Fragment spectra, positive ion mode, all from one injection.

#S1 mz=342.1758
{"peak_mz": [127.0759, 127.0391, 117.0916, 109.0651, 109.0289, 107.0492, 99.0808, 97.0286, 85.0287, 81.0701, 71.0856, 69.0336, 61.0286], "RelativeIntensity": [106, 38, 1000, 41, 31, 50, 608, 63, 261, 137, 49, 57, 36], "label": ["C7H11O2+", "", "C6H13O2+", "C7H9O+", "", "C7H7O+", "C6H11O+", "C5H5O2+", "C4H5O2+", "C6H9+", "C5H11+", "C4H5O+", ""]}
Call: C13H28NO9+; most likely C13H24O9 as [M+NH4]+. No structure assigned. Class: Fatty Acyls. Estimated probability 0.94. tR 175 s.

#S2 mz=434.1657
{"peak_mz": [173.0597, 159.0289, 133.0645, 131.0486, 127.0387, 109.0283, 107.0490, 105.0180, 99.0439, 97.0284, 87.0074, 85.0282, 81.0333, 69.0333], "RelativeIntensity": [116, 146, 104, 77, 472, 317, 379, 341, 174, 324, 436, 1000, 193, 266], "label": ["C11H9O2+", "C6H7O5+", "C9H9O+", "C9H7O+", "C6H7O3+", "C6H5O2+", "C7H7O+", "C3H5O4+", "C5H7O2+", "C5H5O2+", "C3H3O3+", "C4H5O2+", "C5H5O+", "C4H5O+"]}
Call: C18H28NO11+; most likely C18H24O11 as [M+NH4]+. No structure assigned. Estimated probability 1.00. tR 176 s.

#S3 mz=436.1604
{"peak_mz": [320.3710, 274.1079, 271.1100, 246.2586, 179.0325, 167.1654, 158.1506, 149.0232, 138.0914, 137.0232, 121.0646, 98.0715, 85.0282], "RelativeIntensity": [70, 347, 67, 60, 69, 54, 56, 429, 358, 736, 1000, 61, 181], "label": ["", "", "", "", "", "", "", "C8H5O3+", "C8H12NO+", "C7H5O3+", "C8H9O+", "", "C4H5O2+"]}
Call: C21H26NO9+; most likely C21H25NO9 as [M+H]+. No structure assigned. Class: Organooxygen compounds. Estimated probability 0.94. tR 180 s.
Structure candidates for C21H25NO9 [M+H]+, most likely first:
O=C(NCCc1ccc(O)cc1)c1cc(O)ccc1OC1OC(CO)C(O)C(O)C1O (in silico) 0.10
other 0.90

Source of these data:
Sample origin: Piper
MS platform: Orbitrap ID-X
Study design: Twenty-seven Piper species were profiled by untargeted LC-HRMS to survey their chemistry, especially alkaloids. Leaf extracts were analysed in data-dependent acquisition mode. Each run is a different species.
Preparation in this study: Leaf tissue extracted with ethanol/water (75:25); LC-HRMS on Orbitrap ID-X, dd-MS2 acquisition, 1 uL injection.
Material: leaf
Extract: ethanol/water 75:25
Method: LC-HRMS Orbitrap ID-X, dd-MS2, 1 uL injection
Study: Piper Plants LC-HRMS Screening
Keywords: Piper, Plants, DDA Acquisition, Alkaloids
